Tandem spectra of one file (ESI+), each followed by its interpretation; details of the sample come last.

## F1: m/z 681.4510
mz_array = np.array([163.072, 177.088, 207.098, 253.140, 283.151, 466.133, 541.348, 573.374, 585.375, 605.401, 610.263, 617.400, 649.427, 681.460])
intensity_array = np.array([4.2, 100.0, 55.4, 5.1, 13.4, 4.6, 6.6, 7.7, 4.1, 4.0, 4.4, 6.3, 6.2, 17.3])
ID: Unknown. Elutes at 8.7 min.

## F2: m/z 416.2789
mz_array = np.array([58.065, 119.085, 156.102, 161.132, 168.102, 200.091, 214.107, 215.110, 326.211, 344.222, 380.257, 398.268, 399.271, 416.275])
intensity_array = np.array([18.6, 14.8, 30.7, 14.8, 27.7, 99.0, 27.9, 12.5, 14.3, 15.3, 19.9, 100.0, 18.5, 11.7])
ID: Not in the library, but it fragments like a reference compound (CCC(C)c1c(O)c(C(=O)C2C3C(C)CC(C)CC3C=CC2C2(C)OC2C)c(O)n1C) offset by -14.0157 = -CH2. That gives C25H37NO4 ([M+H]+). Reads as one CH2 fewer (demethylated form or lower homolog). Treat the relationship as a lead only. Elutes at 8.9 min.
Annotated peaks: 416.275: C25H38NO4+ precursor; 398.268: C25H36NO3+ loss of H2O; 380.257: C25H34NO2+ loss of 2 H2O; 344.222: C21H30NO3+ loss of C4H8O; 326.211: C21H28NO2+ loss of C4H10O2; 214.107: C10H16NO4+; 200.091: C9H14NO4+; 168.102: C9H14NO2+; 161.132: C12H17+; 156.102: C8H14NO2+; 119.085: C9H11+

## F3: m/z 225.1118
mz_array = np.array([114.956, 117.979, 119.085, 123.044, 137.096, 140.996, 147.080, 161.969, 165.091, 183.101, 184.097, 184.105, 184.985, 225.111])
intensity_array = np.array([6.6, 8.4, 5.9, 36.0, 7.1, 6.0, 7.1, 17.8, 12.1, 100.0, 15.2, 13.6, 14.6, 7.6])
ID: Ion C12H17O4+, likely [M+H]+ of C12H16O4; structure open. Estimated probability 0.97. Elutes at 9.0 min.
Annotated peaks: 225.111: C12H17O4+ precursor; 183.101: C10H15O3+ loss of C2H2O; 165.091: C10H13O2+ loss of C2H4O2; 147.080: C10H11O+ loss of C2H6O3; 137.096: C9H13O+ loss of C3H4O3; 123.044: C7H7O2+ loss of C5H10O2; 119.085: C9H11+ loss of C3H6O4

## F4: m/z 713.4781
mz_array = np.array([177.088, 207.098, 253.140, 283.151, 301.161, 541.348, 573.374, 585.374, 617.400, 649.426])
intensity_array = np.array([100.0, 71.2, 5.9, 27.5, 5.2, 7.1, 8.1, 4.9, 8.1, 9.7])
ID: No confident match or formula. Elutes at 8.7 min.

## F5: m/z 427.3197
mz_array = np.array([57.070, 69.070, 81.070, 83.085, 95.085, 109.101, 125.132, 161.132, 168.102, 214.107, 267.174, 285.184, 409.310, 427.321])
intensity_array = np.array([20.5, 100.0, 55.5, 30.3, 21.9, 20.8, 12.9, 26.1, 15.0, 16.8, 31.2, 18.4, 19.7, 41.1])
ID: The ion is C28H43O3+. Class: Steroids and steroid derivatives. Estimated probability 1.00. Elutes at 8.7 min.
Annotated peaks: 427.321: C28H43O3+ precursor; 409.310: C28H41O2+ loss of H2O; 285.184: C19H25O2+ loss of C9H18O; 267.174: C19H23O+ loss of C9H20O2; 161.132: C12H17+; 125.132: C9H17+; 109.101: C8H13+; 95.085: C7H11+; 83.085: C6H11+; 81.070: C6H9+; 69.070: C5H9+; 57.070: C4H9+
Candidates for C28H42O3 [M+H]+, with the chance of each: 5,8-Epidioxyergosta-6,9(11),22-trien-3-ol, CC(C)C(C)C=CC(C)C1CCC2C34C=CC5(CC(O)CCC5(C)C3=CCC12C)OO4 0.16; other 0.84

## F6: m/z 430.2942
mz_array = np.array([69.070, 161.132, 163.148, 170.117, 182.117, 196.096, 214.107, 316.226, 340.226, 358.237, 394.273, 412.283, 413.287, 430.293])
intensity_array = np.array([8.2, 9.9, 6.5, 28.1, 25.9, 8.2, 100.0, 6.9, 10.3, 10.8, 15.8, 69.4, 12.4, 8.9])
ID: C26H39NO4, [M+H]+, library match (level 2). SMILES C(C)(CC)c1c(O)c(C(=O)C2C3C(C)CC(C)CC3C=CC2C2(C)OC2C)c(O)n1C. Elutes at 8.9 min.
Annotated peaks: 430.293: C26H40NO4+ precursor; 412.283: C26H38NO3+ loss of H2O; 394.273: C26H36NO2+ loss of 2 H2O; 358.237: C22H32NO3+ from *C1C=CC2CC(C)CC(C)C2C1C(=O)c1c(O)c(C(C)CC)n(C)c1O; 340.226: C22H30NO2+ loss of C4H10O2; 316.226: C20H30NO2+ loss of C6H10O2; 214.107: C10H16NO4+; 196.096: C10H14NO3+ from *C(=O)c1c(O)c(C(C)CC)n(C)c1O; 182.117: C10H16NO2+; 170.117: C9H16NO2+ from *c1c(O)c(C(C)CC)n(C)c1O; 163.148: C12H19+; 161.132: C12H17+; 69.070: C5H9+

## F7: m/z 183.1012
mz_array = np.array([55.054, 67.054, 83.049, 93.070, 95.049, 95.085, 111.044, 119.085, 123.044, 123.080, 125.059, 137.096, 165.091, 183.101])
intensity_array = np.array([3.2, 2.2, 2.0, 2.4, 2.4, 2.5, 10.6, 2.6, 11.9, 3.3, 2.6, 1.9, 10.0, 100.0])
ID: The ion is C10H15O3+. Estimated probability 1.00. Elutes at 8.7 min.
Annotated peaks: 183.101: C10H15O3+ precursor; 165.091: C10H13O2+ loss of H2O; 137.096: C9H13O+ loss of CH2O2; 125.059: C7H9O2+ loss of C3H6O; 123.080: C8H11O+ loss of C2H4O2; 123.044: C7H7O2+ loss of C3H8O; 119.085: C9H11+ loss of CH2O2 + H2O; 111.044: C6H7O2+ loss of C4H8O; 95.085: C7H11+ loss of C3H4O3; 95.049: C6H7O+ loss of C4H8O2; 93.070: C7H9+ loss of C3H6O3; 83.049: C5H7O+ loss of C5H8O2; 67.054: C5H7+ loss of C5H8O3; 55.054: C4H7+ loss of C6H8O3

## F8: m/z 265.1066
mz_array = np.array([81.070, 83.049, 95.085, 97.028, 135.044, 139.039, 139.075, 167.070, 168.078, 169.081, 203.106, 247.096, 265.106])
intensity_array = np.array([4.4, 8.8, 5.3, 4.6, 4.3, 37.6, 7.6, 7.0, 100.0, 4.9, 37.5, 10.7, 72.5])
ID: The ion is C14H17O5+. Estimated probability 1.00. Elutes at 8.7 min.
Annotated peaks: 265.106: C14H17O5+ precursor; 247.096: C14H15O4+ loss of H2O; 203.106: C13H15O2+ loss of CH2O3; 168.078: C9H12O3+•; 167.070: C9H11O3+ loss of C5H6O2; 139.075: C8H11O2+ loss of C6H6O3; 139.039: C7H7O3+ loss of C7H10O2; 135.044: C8H7O2+ loss of C6H10O3; 97.028: C5H5O2+ loss of C9H12O3; 95.085: C7H11+ loss of C7H6O5; 83.049: C5H7O+ loss of C9H10O4; 81.070: C6H9+ loss of C8H8O5

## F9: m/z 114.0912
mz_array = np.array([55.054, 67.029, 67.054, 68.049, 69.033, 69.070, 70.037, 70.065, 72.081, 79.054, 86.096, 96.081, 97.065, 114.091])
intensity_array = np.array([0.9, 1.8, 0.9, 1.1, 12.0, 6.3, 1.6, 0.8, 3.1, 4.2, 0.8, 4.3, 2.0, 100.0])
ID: The ion is C6H12NO+. Estimated probability 1.00. Elutes at 8.6 min.
Annotated peaks: 114.091: C6H12NO+ precursor; 97.065: C6H9O+ loss of NH3; 96.081: C6H10N+ loss of H2O; 86.096: C5H12N+ loss of CO; 79.054: C6H7+ loss of H2O + NH3; 72.081: C4H10N+ loss of C2H2O; 70.065: C4H8N+ loss of C2H4O; 69.070: C5H9+ loss of CH3NO; 69.033: C4H5O+ loss of C2H7N; 68.049: C4H6N+ loss of C2H6O; 67.054: C5H7+ loss of CH5NO; 55.054: C4H7+ loss of C2H5NO

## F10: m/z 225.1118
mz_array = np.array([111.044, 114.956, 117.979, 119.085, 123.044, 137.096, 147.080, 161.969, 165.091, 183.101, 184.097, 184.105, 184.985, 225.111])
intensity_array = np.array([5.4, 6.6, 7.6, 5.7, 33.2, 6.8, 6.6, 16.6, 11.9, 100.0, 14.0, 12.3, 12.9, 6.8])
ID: Ion C12H17O4+, likely [M+H]+ of C12H16O4; structure open. Estimated probability 0.97. Elutes at 8.8 min.
Annotated peaks: 225.111: C12H17O4+ precursor; 183.101: C10H15O3+ loss of C2H2O; 165.091: C10H13O2+ loss of C2H4O2; 147.080: C10H11O+ loss of C2H6O3; 137.096: C9H13O+ loss of C3H4O3; 123.044: C7H7O2+ loss of C5H10O2; 119.085: C9H11+ loss of C3H6O4; 111.044: C6H7O2+ loss of C6H10O2

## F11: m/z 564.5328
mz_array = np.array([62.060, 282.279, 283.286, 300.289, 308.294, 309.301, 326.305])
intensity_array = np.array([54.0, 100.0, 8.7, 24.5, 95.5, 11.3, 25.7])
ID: Ion C36H70NO3+, likely [M+H]+ of C36H69NO3; structure open. Class: Fatty Acyls. Estimated probability 0.92. Elutes at 8.9 min.
Annotated peaks: 326.305: C20H40NO2+; 308.294: C20H38NO+; 300.289: C18H38NO2+; 282.279: C18H36NO+; 62.060: C2H8NO+
Candidates for C36H69NO3 [M+H]+, with the chance of each: N-hexadecanoyl-N-(2-hydroxyethyl)octadec-9-enamide, CCCCCCCCC=CCCCCCCCC(=O)N(CCO)C(=O)CCCCCCCCCCCCCCC 0.19; CCCCCCCCC=CCCCCCCCC(=O)NCCOC(=O)CCCCCCCCCCCCCCC (in silico) 0.10; CCCCCCCCC=CCCCCCCCC(=O)OCCNC(=O)CCCCCCCCCCCCCCC (in silico) 0.07; other 0.64

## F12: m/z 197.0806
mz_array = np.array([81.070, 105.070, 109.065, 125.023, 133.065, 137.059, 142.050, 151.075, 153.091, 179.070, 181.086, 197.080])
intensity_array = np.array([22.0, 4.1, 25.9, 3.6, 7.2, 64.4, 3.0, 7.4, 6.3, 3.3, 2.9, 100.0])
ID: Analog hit: Terrein | CCCC1CC(=O)C(=O)C1=O | [M+H]+ | delta +42.0106 | +C2H2O. Formula C10H12O4, [M+H]+. Reads as an acetyl group added. The formula is firmer than the structure. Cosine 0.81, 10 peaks. Elutes at 8.6 min.
Annotated peaks: 197.080: C10H13O4+ precursor; 179.070: C10H11O3+ loss of H2O; 151.075: C9H11O2+ loss of CH2O2; 137.059: C8H9O2+ loss of C2H4O2; 133.065: C9H9O+ loss of CH2O2 + H2O; 109.065: C7H9O+ loss of C3H4O3; 81.070: C6H9+ loss of C4H4O4

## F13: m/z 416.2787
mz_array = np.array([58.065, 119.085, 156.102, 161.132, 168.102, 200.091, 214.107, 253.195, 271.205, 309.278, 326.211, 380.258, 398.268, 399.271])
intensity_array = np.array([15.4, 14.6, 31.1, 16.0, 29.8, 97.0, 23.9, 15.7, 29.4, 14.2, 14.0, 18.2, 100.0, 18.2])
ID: Level 3: related to the [M+H]+ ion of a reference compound, CCC(C)c1c(O)c(C(=O)C2C3C(C)CC(C)CC3C=CC2C2(C)OC2C)c(O)n1C, with -CH2 (-14.0157 Da). Formula C25H37NO4, [M+H]+. Probably one CH2 fewer (demethylated form or lower homolog); the site is not known. Treat the relationship as a lead only. Elutes at 8.7 min.
Annotated peaks: 398.268: C25H36NO3+ loss of H2O; 380.258: C25H34NO2+ loss of 2 H2O; 326.211: C21H28NO2+ loss of C4H10O2; 214.107: C10H16NO4+; 200.091: C9H14NO4+; 168.102: C9H14NO2+; 161.132: C12H17+; 156.102: C8H14NO2+; 119.085: C9H11+

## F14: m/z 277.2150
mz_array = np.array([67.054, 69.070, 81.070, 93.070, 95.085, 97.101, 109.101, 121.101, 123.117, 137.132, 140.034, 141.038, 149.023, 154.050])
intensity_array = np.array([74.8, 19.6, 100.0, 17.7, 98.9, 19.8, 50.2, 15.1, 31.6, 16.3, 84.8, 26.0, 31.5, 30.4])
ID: The ion is C18H29O2+. Estimated probability 1.00. Elutes at 8.8 min.
Annotated peaks: 137.132: C10H17+ loss of C8H12O2; 123.117: C9H15+ loss of C9H14O2; 121.101: C9H13+ loss of C9H16O2; 109.101: C8H13+ loss of C10H16O2; 97.101: C7H13+ loss of C11H16O2; 95.085: C7H11+ loss of C11H18O2; 93.070: C7H9+ loss of C11H20O2; 81.070: C6H9+ loss of C12H20O2; 69.070: C5H9+; 67.054: C5H7+

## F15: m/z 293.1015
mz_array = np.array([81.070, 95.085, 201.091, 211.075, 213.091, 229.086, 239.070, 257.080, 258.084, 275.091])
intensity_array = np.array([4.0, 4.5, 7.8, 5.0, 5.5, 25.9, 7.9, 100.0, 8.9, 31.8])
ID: Formula C15H16O6, ion [M+H]+. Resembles Altenuene (COc1cc(O)c2c(c1)C1=CC(O)C(O)CC1(C)OC2=O) but not peak for peak; possibly an isomer. Elutes at 8.8 min.
Annotated peaks: 275.091: C15H15O5+ loss of H2O; 257.080: C15H13O4+ loss of 2 H2O; 239.070: C15H11O3+ loss of 3 H2O; 229.086: C14H13O3+ loss of CH2O2 + H2O; 213.091: C14H13O2+ loss of CH4O4; 211.075: C14H11O2+ loss of CH6O4; 201.091: C13H13O2+ loss of C2H4O4

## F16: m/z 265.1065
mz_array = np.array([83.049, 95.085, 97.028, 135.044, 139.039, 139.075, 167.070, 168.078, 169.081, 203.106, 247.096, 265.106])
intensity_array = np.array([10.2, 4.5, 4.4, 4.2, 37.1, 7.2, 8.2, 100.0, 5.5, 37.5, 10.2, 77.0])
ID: The ion is C14H17O5+. Estimated probability 1.00. Elutes at 8.9 min.
Annotated peaks: 265.106: C14H17O5+ precursor; 247.096: C14H15O4+ loss of H2O; 203.106: C13H15O2+ loss of CH2O3; 168.078: C9H12O3+•; 167.070: C9H11O3+ loss of C5H6O2; 139.075: C8H11O2+ loss of C6H6O3; 139.039: C7H7O3+ loss of C7H10O2; 135.044: C8H7O2+ loss of C6H10O3; 97.028: C5H5O2+ loss of C9H12O3; 95.085: C7H11+ loss of C7H6O5; 83.049: C5H7O+ loss of C9H10O4

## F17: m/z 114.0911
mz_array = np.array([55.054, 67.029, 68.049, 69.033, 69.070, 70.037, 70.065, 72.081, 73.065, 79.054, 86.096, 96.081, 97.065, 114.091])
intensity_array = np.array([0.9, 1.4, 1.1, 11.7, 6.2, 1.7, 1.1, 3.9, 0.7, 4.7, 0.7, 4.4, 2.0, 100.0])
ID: The ion is C6H12NO+. Estimated probability 1.00. Elutes at 8.9 min.
Annotated peaks: 114.091: C6H12NO+ precursor; 97.065: C6H9O+ loss of NH3; 96.081: C6H10N+ loss of H2O; 86.096: C5H12N+ loss of CO; 79.054: C6H7+ loss of H2O + NH3; 73.065: C4H9O+ loss of C2H3N; 72.081: C4H10N+ loss of C2H2O; 70.065: C4H8N+ loss of C2H4O; 69.070: C5H9+ loss of CH3NO; 69.033: C4H5O+ loss of C2H7N; 68.049: C4H6N+ loss of C2H6O; 55.054: C4H7+ loss of C2H5NO

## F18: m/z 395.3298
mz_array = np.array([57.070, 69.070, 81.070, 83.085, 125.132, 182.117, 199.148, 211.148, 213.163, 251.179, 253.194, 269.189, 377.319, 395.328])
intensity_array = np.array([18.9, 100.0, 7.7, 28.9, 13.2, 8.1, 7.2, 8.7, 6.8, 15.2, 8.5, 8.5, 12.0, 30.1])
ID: Ion C28H43O+, likely [M+H]+ of C28H42O; structure open. Estimated probability 0.77. Elutes at 8.8 min.
Annotated peaks: 395.328: C28H43O+ precursor; 377.319: C28H41+ loss of H2O; 269.189: C19H25O+ loss of C9H18; 253.194: C19H25+ loss of C9H18O; 251.179: C19H23+ loss of C9H20O; 213.163: C16H21+ loss of C12H22O; 211.148: C16H19+ loss of C12H24O; 199.148: C15H19+ loss of C13H24O; 125.132: C9H17+; 83.085: C6H11+; 81.070: C6H9+; 69.070: C5H9+; 57.070: C4H9+
Candidates, with the chance of each: CC(C)C(C)C=CC(C)C1CC=C2C3=C(CCC21C)C1(C)CCC(O)CC1=CC3 as [M+H]+ 0.34; Cerevisterol, CC(C)C(C)C=CC(C)C1CCC2C3=CC(O)C4(O)CC(O)CCC4(C)C3CCC21C as [M+H-2H2O]+ 0.14; other 0.52

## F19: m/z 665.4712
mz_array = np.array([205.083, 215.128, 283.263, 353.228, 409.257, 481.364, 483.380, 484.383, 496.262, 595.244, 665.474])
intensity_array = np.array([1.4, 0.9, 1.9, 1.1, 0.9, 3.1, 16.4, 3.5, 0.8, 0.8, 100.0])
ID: No confident match or formula. Elutes at 8.9 min.

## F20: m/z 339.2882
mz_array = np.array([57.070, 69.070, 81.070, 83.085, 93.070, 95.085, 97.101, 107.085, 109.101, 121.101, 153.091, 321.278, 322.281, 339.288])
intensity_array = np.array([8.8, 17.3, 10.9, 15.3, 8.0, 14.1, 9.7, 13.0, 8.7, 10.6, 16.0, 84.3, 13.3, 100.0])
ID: Ion C21H39O3+, likely [M+H]+ of C21H38O3; structure open. Estimated probability 0.84. Elutes at 8.7 min.
Annotated peaks: 339.288: C21H39O3+ precursor; 321.278: C21H37O2+ loss of H2O; 153.091: C9H13O2+ loss of C12H26O; 121.101: C9H13+; 109.101: C8H13+; 107.085: C8H11+; 97.101: C7H13+; 95.085: C7H11+; 93.070: C7H9+; 83.085: C6H11+; 81.070: C6H9+; 69.070: C5H9+; 57.070: C4H9+
Candidates for C21H38O3 [M+H]+, with the chance of each: 3-[(15S)-15-hydroxyhexadecyl]-4-methyl-2H-furan-5-one, CC1=C(CCCCCCCCCCCCCCC(C)O)COC1=O 0.05; Ilanefuranone, CCCCCCCCCCCCCCC1(C)OC(CCO)=CC1=O 0.03; 3-heptadecyl-2-hydroxy-2H-furan-5-one, CCCCCCCCCCCCCCCCCC1=CC(=O)OC1O 0.03; other 0.89

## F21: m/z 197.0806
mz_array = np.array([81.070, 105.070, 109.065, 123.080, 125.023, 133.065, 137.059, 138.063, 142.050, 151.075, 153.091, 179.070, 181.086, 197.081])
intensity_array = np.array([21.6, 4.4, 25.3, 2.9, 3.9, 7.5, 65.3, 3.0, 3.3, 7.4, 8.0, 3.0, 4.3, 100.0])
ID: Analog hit: Terrein | CCCC1CC(=O)C(=O)C1=O | [M+H]+ | delta +42.0106 | +C2H2O. Likely C10H12O4, observed as [M+H]+. Treat the relationship as a lead only. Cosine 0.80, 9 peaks. Elutes at 8.8 min.
Annotated peaks: 197.081: C10H13O4+ precursor; 179.070: C10H11O3+ loss of H2O; 151.075: C9H11O2+ loss of CH2O2; 137.059: C8H9O2+ loss of C2H4O2; 133.065: C9H9O+ loss of CH2O2 + H2O; 123.080: C8H11O+ loss of C2H2O3; 109.065: C7H9O+ loss of C3H4O3; 81.070: C6H9+ loss of C4H4O4

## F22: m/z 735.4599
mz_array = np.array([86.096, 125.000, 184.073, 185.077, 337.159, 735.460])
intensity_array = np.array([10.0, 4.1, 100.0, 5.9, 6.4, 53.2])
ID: Unassigned. Elutes at 8.7 min.

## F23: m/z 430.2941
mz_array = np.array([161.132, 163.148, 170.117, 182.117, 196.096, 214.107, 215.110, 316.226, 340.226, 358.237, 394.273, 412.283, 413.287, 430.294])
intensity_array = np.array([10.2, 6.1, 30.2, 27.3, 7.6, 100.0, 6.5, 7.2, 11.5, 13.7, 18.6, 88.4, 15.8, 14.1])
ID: [M+H]+ of C26H39NO4; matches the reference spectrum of CCC(C)c1c(O)c(C(=O)C2C3C(C)CC(C)CC3C=CC2C2(C)OC2C)c(O)n1C. Elutes at 8.7 min.
Annotated peaks: 430.294: C26H40NO4+ precursor; 412.283: C26H38NO3+ loss of H2O; 394.273: C26H36NO2+ loss of 2 H2O; 358.237: C22H32NO3+ from *C1C=CC2CC(C)CC(C)C2C1C(=O)c1c(O)c(C(C)CC)n(C)c1O; 340.226: C22H30NO2+ loss of C4H10O2; 316.226: C20H30NO2+ loss of C6H10O2; 214.107: C10H16NO4+; 196.096: C10H14NO3+ from *C(=O)c1c(O)c(C(C)CC)n(C)c1O; 182.117: C10H16NO2+; 170.117: C9H16NO2+ from *c1c(O)c(C(C)CC)n(C)c1O; 163.148: C12H19+; 161.132: C12H17+

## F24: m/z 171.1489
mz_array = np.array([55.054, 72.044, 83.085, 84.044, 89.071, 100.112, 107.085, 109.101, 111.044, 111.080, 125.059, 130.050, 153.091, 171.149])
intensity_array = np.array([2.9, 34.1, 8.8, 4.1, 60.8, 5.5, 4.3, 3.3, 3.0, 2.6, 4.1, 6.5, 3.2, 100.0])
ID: Ion C9H19N2O+, likely [M+H]+ of C9H18N2O; structure open. Estimated probability 0.94. Elutes at 8.8 min.
Annotated peaks: 171.149: C9H19N2O+ precursor; 111.080: C7H11O+ loss of C2H8N2; 109.101: C8H13+ loss of CH6N2O; 107.085: C8H11+ loss of CH8N2O; 100.112: C6H14N+ loss of C3H5NO; 89.071: C3H9N2O+ loss of C6H10; 84.044: C4H6NO+ loss of C5H13N; 83.085: C6H11+ loss of C3H8N2O; 72.044: C3H6NO+ loss of C6H13N; 55.054: C4H7+ loss of C5H12N2O
Candidates for C9H18N2O [M+H]+, with the chance of each: 3-Cyclohexyl-1,1-dimethylurea, CN(C)C(=O)NC1CCCCC1 0.14; other 0.86

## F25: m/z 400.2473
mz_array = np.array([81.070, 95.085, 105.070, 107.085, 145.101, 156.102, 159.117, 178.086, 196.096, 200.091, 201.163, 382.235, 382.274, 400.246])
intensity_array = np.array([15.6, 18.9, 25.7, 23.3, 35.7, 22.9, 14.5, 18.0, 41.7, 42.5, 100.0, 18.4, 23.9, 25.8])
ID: Ion C24H34NO4+, likely [M+H]+ of C24H33NO4; structure open. Estimated probability 0.98. Elutes at 9.0 min.
Annotated peaks: 400.246: C24H34NO4+ precursor; 201.163: C15H21+ loss of C9H13NO4; 200.091: C9H14NO4+; 196.096: C10H14NO3+; 178.086: C10H12NO2+; 159.117: C12H15+; 156.102: C8H14NO2+; 145.101: C11H13+; 107.085: C8H11+; 105.070: C8H9+; 95.085: C7H11+; 81.070: C6H9+
Candidates for C24H33NO4 [M+H]+, with the chance of each: CC=CC=CC1C=CC2CC(C)CCC2C1(C)C(=O)C1C(=O)NC(C(C)O)C1=O 0.17; CC=CC=CC1C=CC2CC(C)CCC2C1(C)C(=O)C1=C(O)C(CO)N(C)C1=O (in silico) 0.07; other 0.76

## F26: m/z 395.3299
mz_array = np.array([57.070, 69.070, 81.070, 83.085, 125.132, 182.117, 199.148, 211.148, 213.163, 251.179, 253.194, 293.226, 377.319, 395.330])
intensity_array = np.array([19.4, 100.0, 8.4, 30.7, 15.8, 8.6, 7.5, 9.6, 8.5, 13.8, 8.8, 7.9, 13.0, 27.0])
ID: The ion is C28H43O+. Estimated probability 1.00. Elutes at 9.0 min.
Annotated peaks: 395.330: C28H43O+ precursor; 377.319: C28H41+ loss of H2O; 293.226: C22H29+ loss of C6H14O; 253.194: C19H25+ loss of C9H18O; 251.179: C19H23+ loss of C9H20O; 213.163: C16H21+ loss of C12H22O; 211.148: C16H19+ loss of C12H24O; 199.148: C15H19+ loss of C13H24O; 125.132: C9H17+; 83.085: C6H11+; 81.070: C6H9+; 69.070: C5H9+; 57.070: C4H9+

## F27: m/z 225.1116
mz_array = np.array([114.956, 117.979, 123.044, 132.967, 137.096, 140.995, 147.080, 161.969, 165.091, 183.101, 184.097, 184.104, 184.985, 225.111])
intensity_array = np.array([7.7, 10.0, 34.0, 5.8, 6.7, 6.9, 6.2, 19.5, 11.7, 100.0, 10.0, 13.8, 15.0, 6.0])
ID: Ion C12H17O4+, likely [M+H]+ of C12H16O4; structure open. Estimated probability 0.97. Elutes at 8.6 min.
Annotated peaks: 225.111: C12H17O4+ precursor; 183.101: C10H15O3+ loss of C2H2O; 165.091: C10H13O2+ loss of C2H4O2; 147.080: C10H11O+ loss of C2H6O3; 137.096: C9H13O+ loss of C3H4O3; 123.044: C7H7O2+ loss of C5H10O2

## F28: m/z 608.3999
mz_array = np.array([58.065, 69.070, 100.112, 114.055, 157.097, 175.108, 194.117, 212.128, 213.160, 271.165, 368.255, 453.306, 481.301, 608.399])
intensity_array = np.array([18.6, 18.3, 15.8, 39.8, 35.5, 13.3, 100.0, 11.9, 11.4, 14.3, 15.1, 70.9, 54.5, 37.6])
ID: Ion C31H54N5O7+, likely [M+H]+ of C31H53N5O7; structure open. Class: Peptidomimetics. Estimated probability 0.98. Elutes at 8.8 min.
Annotated peaks: 608.399: C31H54N5O7+ precursor; 481.301: C24H41N4O6+ loss of C7H13NO; 453.306: C23H41N4O5+ loss of C8H13NO2; 271.165: C13H23N2O4+; 213.160: C11H21N2O2+; 212.128: C11H18NO3+; 194.117: C11H16NO2+; 175.108: C7H15N2O3+; 157.097: C7H13N2O2+; 114.055: C5H8NO2+; 100.112: C6H14N+; 69.070: C5H9+; 58.065: C3H8N+
Candidates for C31H53N5O7 [M+H]+, with the chance of each: CCC(C)C1NC(=O)C2CCCN2C(=O)C(C(C)CC)OC(=O)CCNC(=O)C(C)N(C)C(=O)C(C(C)CC)N(C)C1=O 0.07; CCC(C)C1N=C(O)C2CCCN2C(=O)C(CC(C)C)OC(=O)CCN=C(O)C(C)N(C)C(=O)C(C(C)CC)N(C)C1=O 0.06; other 0.87

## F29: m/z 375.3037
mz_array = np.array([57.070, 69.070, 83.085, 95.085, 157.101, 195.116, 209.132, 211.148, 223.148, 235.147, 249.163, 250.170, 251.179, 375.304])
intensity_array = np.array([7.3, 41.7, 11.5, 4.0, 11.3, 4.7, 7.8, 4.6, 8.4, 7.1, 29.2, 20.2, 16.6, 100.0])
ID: The ion is C28H39+. Estimated probability 1.00. Elutes at 8.7 min.
Annotated peaks: 375.304: C28H39+ precursor; 251.179: C19H23+ loss of C9H16; 250.170: C19H22+•; 249.163: C19H21+ loss of C9H18; 235.147: C18H19+ loss of C10H20; 223.148: C17H19+ loss of C11H20; 211.148: C16H19+ loss of C12H20; 209.132: C16H17+ loss of C12H22; 195.116: C15H15+ loss of C13H24; 157.101: C12H13+; 95.085: C7H11+; 83.085: C6H11+; 69.070: C5H9+; 57.070: C4H9+

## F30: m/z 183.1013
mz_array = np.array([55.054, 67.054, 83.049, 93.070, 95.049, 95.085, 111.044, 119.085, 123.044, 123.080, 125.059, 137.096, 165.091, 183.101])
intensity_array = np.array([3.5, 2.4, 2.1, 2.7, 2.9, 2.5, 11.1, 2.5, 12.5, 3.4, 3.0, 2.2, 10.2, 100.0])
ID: The ion is C10H15O3+. Estimated probability 1.00. Elutes at 8.9 min.
Annotated peaks: 183.101: C10H15O3+ precursor; 165.091: C10H13O2+ loss of H2O; 137.096: C9H13O+ loss of CH2O2; 125.059: C7H9O2+ loss of C3H6O; 123.080: C8H11O+ loss of C2H4O2; 123.044: C7H7O2+ loss of C3H8O; 119.085: C9H11+ loss of CH2O2 + H2O; 111.044: C6H7O2+ loss of C4H8O; 95.085: C7H11+ loss of C3H4O3; 95.049: C6H7O+ loss of C4H8O2; 93.070: C7H9+ loss of C3H6O3; 83.049: C5H7O+ loss of C5H8O2; 67.054: C5H7+ loss of C5H8O3; 55.054: C4H7+ loss of C6H8O3

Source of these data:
Source: Alternaria
Acquired on: Q Exactive
Sample: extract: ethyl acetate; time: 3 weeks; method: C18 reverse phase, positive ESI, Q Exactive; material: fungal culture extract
Title: Chemical and Genetic Fungal Diversity
Keywords: LCMS, ALTERNARIA
